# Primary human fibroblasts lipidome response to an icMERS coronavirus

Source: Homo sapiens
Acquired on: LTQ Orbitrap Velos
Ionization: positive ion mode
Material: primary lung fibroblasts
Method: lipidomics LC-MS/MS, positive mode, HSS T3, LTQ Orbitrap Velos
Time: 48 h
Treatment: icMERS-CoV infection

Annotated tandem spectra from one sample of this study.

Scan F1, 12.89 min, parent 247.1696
125.096	3	C8H13O+
135.081	5	C9H11O+
149.060	4	C9H9O2+
149.096	3	C10H13O+
163.076	3	C10H11O2+
163.112	18	C11H15O+
173.096	6	C12H13O+
177.091	8	C11H13O2+
187.112	3	C13H15O+
191.107	13	C12H15O2+
200.120	3	C14H16O+•
201.128	9	C14H17O+
229.159	20	C16H21O+
247.170	100	precursor
Annotation: C16H23O2+; most likely C16H22O2 as [M+H]+. No structure assigned. Estimated probability 0.94.

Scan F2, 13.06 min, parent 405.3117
155.118	6	C8H15N2O+
169.134	25	C9H17N2O+
170.142	100
219.138	10	C14H19O2+
405.312	59	precursor
Annotation: Ion C24H41N2O3+; neutral C24H40N2O3, RDBE 6; structure open.

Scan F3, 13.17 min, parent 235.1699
97.101	5	C7H13+
123.044	6	C7H7O2+
137.060	9	C8H9O2+
147.081	4	C10H11O+
151.076	20	C9H11O2+
161.096	6	C11H13O+
165.091	21	C10H13O2+
175.112	4	C12H15O+
179.107	18	C11H15O2+
189.164	3	C14H21+
193.123	8	C12H17O2+
207.175	8	C14H23O+
217.159	8	C15H21O+
235.170	100	precursor
Annotation: Ion formula C15H23O2+; adduct and structure open. Estimated probability 1.00.

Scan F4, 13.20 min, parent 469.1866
149.024	45	C8H5O3+
184.074	11	C9H12O4+•
199.076	4	C13H11O2+
217.086	46	C13H13O3+
235.097	34	C13H15O4+
297.040	8	C16H9O6+
303.160	5	C18H23O4+
383.113	30	C21H19O7+
401.124	100	C21H21O8+
469.186	63	precursor
Annotation: Tentative composition C26H29O8+. Estimated probability 0.76.

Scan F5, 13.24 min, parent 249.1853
109.101	5	C8H13+
118.078	10	C9H10+•
132.139	8
135.081	12	C9H11O+
149.096	5	C10H13O+
151.076	10	C9H11O2+
161.096	41	C11H13O+
165.091	19	C10H13O2+
175.112	13	C12H15O+
176.120	5	C12H16O+•
179.107	12	C11H15O2+
193.123	9	C12H17O2+
231.175	9	C16H23O+
249.185	100	precursor
Annotation: Ion formula C16H25O2+; adduct and structure open. Class: Organooxygen compounds. Estimated probability 1.00.

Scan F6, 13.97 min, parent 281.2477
95.085	24	C7H11+
109.101	33	C8H13+
119.049	21
121.102	14	C9H13+
123.117	24	C9H15+
137.133	15	C10H17+
145.102	42	C11H13+
149.133	16	C11H17+
223.206	18	C15H27O+
239.238	14	C16H31O+
245.226	18	C18H29+
263.198	15
263.237	33	C18H31O+
281.247	100	precursor
Annotation: Ion formula C18H33O2+; adduct and structure open. Estimated probability 1.00.

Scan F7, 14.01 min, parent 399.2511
98.984	9	H4O4P+
101.096	14	C6H13O+ (piece *CCOCCCC)
125.000	5	C2H6O4P+
143.011	20	C2H8O5P+
199.073	100	C6H16O5P+
243.100	4	C8H20O6P+
299.162	21	C12H28O6P+ (piece *OP(=O)(OCCOCCCC)OCCOCCCC)
Annotation: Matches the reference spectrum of Tri(butoxyethyl)phosphate. Formula C18H39O7P, ion [M+H]+, structure CCCCOCCOP(=O)(OCCOCCCC)OCCOCCCC. Compound class: Organic acids and derivatives / Organic phosphoric acids and derivatives.

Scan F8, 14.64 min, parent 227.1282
93.070	10	C7H9+
100.112	5
121.065	100	C8H9O+
133.086	3
147.080	3
165.091	20	C10H13O2+
191.180	3
Annotation: C12H19O4+; most likely C12H18O4 as [M+H]+. No structure assigned. Estimated probability 0.97.
Chance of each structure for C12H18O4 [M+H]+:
- 2-[2-(2-phenoxyethoxy)ethoxy]ethanol, OCCOCCOCCOc1ccccc1: 0.24
- none of these: 0.76

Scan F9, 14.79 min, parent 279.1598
95.085	26	C7H11+
109.101	30	C8H13+
111.080	16	C7H11O+
123.081	13	C8H11O+
123.117	20	C9H15+
135.117	17	C10H15+
137.097	18	C9H13O+
149.024	100	C8H5O3+
149.133	18	C11H17+
153.091	27	C9H13O2+
167.106	16
181.122	14	C11H17O2+
195.138	17	C12H19O2+
261.222	34
Annotation: C16H23O4+; most likely C16H22O4 as [M+H]+. No structure assigned. Class: Benzene and substituted derivatives. Estimated probability 1.00.
Chance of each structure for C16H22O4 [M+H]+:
- Dibutyl phthalate, CCCCOC(=O)c1ccccc1C(=O)OCCCC: 0.21
- Diisobutyl phthalate, CC(C)COC(=O)c1ccccc1C(=O)OCC(C)C: 0.10
- MEHP, CCCCC(CC)COC(=O)c1ccccc1C(=O)O: 0.07
- Octyl hydrogen phthalate, CCCCCCCCOC(=O)c1ccccc1C(=O)O: 0.04
- none of these: 0.58

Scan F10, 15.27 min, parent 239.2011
95.085	41	C7H11+
109.101	63	C8H13+
113.060	63	C6H9O2+
123.081	23	C8H11O+
123.117	59	C9H15+
137.096	33	C9H13O+
137.133	55	C10H17+
151.112	32	C10H15O+
155.107	20	C9H15O2+
165.128	20	C11H17O+
183.138	27	C11H19O2+
193.195	51	C14H25+
221.191	50	C15H25O+
239.201	100	precursor
Annotation: C15H27O2+; most likely C15H26O2 as [M+H]+. No structure assigned. Estimated probability 0.95.

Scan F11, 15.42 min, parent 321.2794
109.101	25	C8H13+
121.101	19	C9H13+
123.117	24	C9H15+
135.117	14	C10H15+
137.096	85	C9H13O+
139.112	30	C9H15O+
149.133	17	C11H17+
151.112	23	C10H15O+
177.128	15	C12H17O+
179.143	30	C12H19O+
193.159	16	C13H21O+
235.206	18	C16H27O+
303.269	15	C21H35O+
321.279	100	precursor
Annotation: C21H37O2+; most likely C21H36O2 as [M+H]+. No structure assigned. Estimated probability 0.76.

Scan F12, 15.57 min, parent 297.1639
91.054	100	C7H7+
95.085	4	C7H11+
105.070	4	C8H9+
109.101	4	C8H13+
129.070	12	C10H9+
167.086	11	C13H11+
181.102	24	C14H13+
193.101	40	C15H13+
205.102	55	C16H13+
219.117	35	C17H15+
251.237	5
279.232	12
283.030	5
297.166	6	precursor
Annotation: Ion formula C23H21+; adduct and structure open. Estimated probability 0.94.

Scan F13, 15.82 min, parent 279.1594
95.049	11	C6H7O+
95.086	19	C7H11+
109.101	18	C8H13+
121.101	11	C9H13+
123.118	14	C9H15+
149.024	100	C8H5O3+
149.097	11
153.091	18	C9H13O2+
167.108	12	C10H15O2+
181.122	16	C11H17O2+
195.138	16	C12H19O2+
209.154	16	C13H21O2+
221.191	14
261.221	43
Annotation: C16H23O4+; most likely C16H22O4 as [M+H]+. No structure assigned. Class: Benzene and substituted derivatives. Estimated probability 1.00.
Chance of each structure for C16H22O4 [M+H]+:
- Dibutyl phthalate, CCCCOC(=O)c1ccccc1C(=O)OCCCC: 0.27
- Diisobutyl phthalate, CC(C)COC(=O)c1ccccc1C(=O)OCC(C)C: 0.08
- Octyl hydrogen phthalate, CCCCCCCCOC(=O)c1ccccc1C(=O)O: 0.06
- MEHP, CCCCC(CC)COC(=O)c1ccccc1C(=O)O: 0.05
- di-sec-butyl phthalate, CCC(C)OC(=O)c1ccccc1C(=O)OC(C)CC: 0.04
- none of these: 0.50

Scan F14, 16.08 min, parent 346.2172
91.054	26	C7H7+
105.070	7	C8H9+
117.070	11	C9H9+
129.070	29	C10H9+
131.086	80	C10H11+
167.086	8	C13H11+
181.102	10	C14H13+
193.101	5	C15H13+
207.117	100	C16H15+
219.117	4
233.133	17	C18H17+
311.180	10	C24H23+
Annotation: Tentative composition C24H28NO+. Estimated probability 0.82.

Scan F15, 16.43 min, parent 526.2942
91.054	6	C7H7+
93.070	5	C7H9+
105.069	6	C8H9+
119.086	8	C9H11+
131.086	7	C10H11+
133.086	44
133.101	6	C10H13+
141.070	5	C11H9+
147.116	5
177.112	11
283.178	5
327.197	6	C21H27O3+
354.279	16	C24H36NO+
385.274	100	C25H37O3+
Annotation: Fragments are those of a lysophosphatidylethanolamine. Mass fits LPE 22:6, C27H44NO7P, as [M+H]+.

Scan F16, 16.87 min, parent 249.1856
109.101	5	C8H13+
132.139	3
135.081	10	C9H11O+
147.081	4	C10H11O+
149.096	11	C10H13O+
151.076	21	C9H11O2+
161.097	6	C11H13O+
165.091	20	C10H13O2+
175.112	8	C12H15O+
179.107	8	C11H15O2+
189.128	2	C13H17O+
193.123	3	C12H17O2+
231.175	7	C16H23O+
249.185	100	precursor
Annotation: C16H25O2+; most likely C16H24O2 as [M+H]+. No structure assigned. Estimated probability 0.95.

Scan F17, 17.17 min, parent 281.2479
95.085	20	C7H11+
97.101	6	C7H13+
109.101	18	C8H13+
111.117	7	C8H15+
121.101	11	C9H13+
123.117	20	C9H15+
135.118	8	C10H15+
137.133	10	C10H17+
163.148	9	C12H19+
223.207	8	C15H27O+
235.241	8
245.227	22	C18H29+
263.237	32	C18H31O+
281.247	100	precursor
Annotation: Ion formula C18H33O2+; adduct and structure open. Estimated probability 1.00.

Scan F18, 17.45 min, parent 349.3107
95.085	25	C7H11+
97.065	19	C6H9O+
97.101	14	C7H13+
109.101	58	C8H13+
111.117	25	C8H15+
123.081	15	C8H11O+
123.117	37	C9H15+
125.096	13	C8H13O+
125.133	9	C9H17+
127.112	9	C8H15O+
137.133	24	C10H17+
149.133	11	C11H17+
151.148	33	C11H19+
349.309	100	precursor
Annotation: Ion formula C23H41O2+; adduct and structure open. Estimated probability 0.97.

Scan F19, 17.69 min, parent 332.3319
91.054	10	C7H7+
119.086	21	C9H11+
128.953	1
136.112	25	C9H14N+
212.237	4	C14H30N+
214.254	1
240.269	11	C16H34N+
332.332	100	precursor
Annotation: Ion formula C23H42N+; adduct and structure open. Estimated probability 1.00.

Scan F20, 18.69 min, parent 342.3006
185.154	5	C11H21O2+
202.180	10	C11H24NO2+
242.212	35	C14H28NO2+
257.987	1
286.237	3	C16H32NO3+
309.154	1
312.293	2
324.325	2
326.985	1
342.301	100	precursor
Annotation: C20H40NO3+; most likely C20H39NO3 as [M+H]+. No structure assigned. Estimated probability 0.94.
Chance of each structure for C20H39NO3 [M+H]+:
- CCCCCCCCC(=O)OCCN1C(C)(C)CC(O)CC1(C)C (in silico): 0.15
- none of these: 0.85

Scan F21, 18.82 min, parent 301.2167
188.084	9
189.091	25	C12H13O2+
216.115	5
217.123	100	C14H17O2+
301.217	90	precursor
Annotation: Ion formula C20H29O2+; adduct and structure open. Estimated probability 1.00.

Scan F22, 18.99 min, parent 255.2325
95.085	8	C7H11+
97.101	14	C7H13+
107.085	4	C8H11+
109.101	9	C8H13+
111.117	10	C8H15+
121.101	5	C9H13+
123.117	5	C9H15+
135.117	5	C10H15+
149.132	6
163.148	5
195.138	4
219.211	10	C16H27+
237.222	27	C16H29O+
255.233	100	precursor
Annotation: C16H31O2+; most likely C16H30O2 as [M+H]+. No structure assigned. Estimated probability 0.80.

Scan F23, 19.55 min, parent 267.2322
95.085	14	C7H11+
113.060	17	C6H9O2+
123.117	19	C9H15+
137.133	31	C10H17+
141.091	23	C8H13O2+
151.148	14	C11H19+
165.128	18	C11H17O+
179.143	19	C12H19O+
183.138	69	C11H19O2+
221.227	15	C16H29+
224.979	26
231.211	13	C17H27+
249.222	64	C17H29O+
267.232	100	precursor
Annotation: C17H31O2+; most likely C17H30O2 as [M+H]+. No structure assigned. Estimated probability 0.75.
Chance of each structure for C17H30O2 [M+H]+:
- 4-dodecyl-2-methyl-2H-furan-5-one, CCCCCCCCCCCCC1=CC(C)OC1=O: 0.22
- Capensifuranone, CCCC(C)CC(C)CC(C)C1OC(=O)C(C)=C1C: 0.07
- 2-heptyl-4-hexyl-2H-furan-5-one, CCCCCCCC1C=C(CCCCCC)C(=O)O1: 0.06
- none of these: 0.65

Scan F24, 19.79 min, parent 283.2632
95.085	14	C7H11+
97.101	7	C7H13+
109.101	16	C8H13+
111.117	6	C8H15+
121.101	6	C9H13+
123.117	11	C9H15+
135.117	6	C10H15+
137.133	7	C10H17+
149.133	6	C11H17+
163.149	6
205.102	7
247.242	8	C18H31+
265.253	12	C18H33O+
283.264	100	precursor
Annotation: C18H35O2+; most likely C18H34O2 as [M+H]+. No structure assigned. Estimated probability 0.91.

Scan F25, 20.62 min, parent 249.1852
109.101	6	C8H13+
118.123	2
132.139	7
135.081	15	C9H11O+
149.096	6	C10H13O+
151.076	7	C9H11O2+
161.096	3	C11H13O+
165.091	4	C10H13O2+
175.112	12	C12H15O+
179.107	5	C11H15O2+
189.128	2	C13H17O+
193.123	6	C12H17O2+
231.175	8	C16H23O+
249.185	100	precursor
Annotation: C16H25O2+; most likely C16H24O2 as [M+H]+. No structure assigned. Estimated probability 0.96.

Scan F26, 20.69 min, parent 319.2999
95.085	11	C7H11+
109.101	10	C8H13+
121.101	4	C9H13+
123.117	8	C9H15+
128.954	6
133.102	2	C10H13+
135.117	3	C10H15+
137.133	5	C10H17+
147.117	3	C11H15+
151.148	4	C11H19+
202.217	3
301.217	3
301.289	13	C22H37+
319.300	100	precursor
Annotation: Ion formula C22H39O+; adduct and structure open. Class: Fatty Acyls. Estimated probability 1.00.

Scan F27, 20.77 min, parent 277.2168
135.081	11	C9H11O+
149.096	3	C10H13O+
151.076	18	C9H11O2+
161.096	3	C11H13O+
165.091	4	C10H13O2+
175.112	5	C12H15O+
177.128	5	C12H17O+
189.128	4	C13H17O+
203.143	7	C14H19O+
205.159	3	C14H21O+
207.138	3	C13H19O2+
221.154	3	C14H21O2+
259.206	5	C18H27O+
277.216	100	precursor
Annotation: Ion formula C18H29O2+; adduct and structure open. Estimated probability 1.00.

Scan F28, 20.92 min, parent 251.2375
95.085	5	C7H11+
97.065	7	C6H9O+
109.101	10	C8H13+
111.117	6	C8H15+
123.117	11	C9H15+
125.096	6	C8H13O+
137.133	7	C10H17+
149.133	7	C11H17+
163.148	5	C12H19+
167.143	11	C11H19O+
233.080	12
233.227	17	C17H29+
241.988	16
251.237	100	precursor
Annotation: Ion formula C17H31O+; adduct and structure open. Estimated probability 0.99.

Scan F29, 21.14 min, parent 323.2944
95.085	48	C7H11+
109.101	77	C8H13+
121.101	22	C9H13+
123.117	100	C9H15+
137.133	25	C10H17+
149.133	20	C11H17+
151.148	26	C11H19+
163.148	19	C12H19+
165.164	22	C12H21+
191.180	19	C14H23+
265.253	41	C18H33O+
281.285	30	C19H37O+
305.285	24	C21H37O+
323.294	54	precursor
Annotation: Ion formula C21H39O2+; adduct and structure open. Estimated probability 1.00.

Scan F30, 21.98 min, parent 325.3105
95.085	64	C7H11+
97.101	45	C7H13+
109.101	100	C8H13+
111.117	39	C8H15+
123.117	86	C9H15+
137.133	50	C10H17+
149.133	35	C11H17+
151.148	42	C11H19+
163.149	24	C12H19+
165.164	38	C12H21+
177.164	19	C13H21+
191.180	27
307.300	19	C21H39O+
325.306	41
Annotation: C21H41O2+; most likely C21H40O2 as [M+H]+. No structure assigned. Estimated probability 0.90.
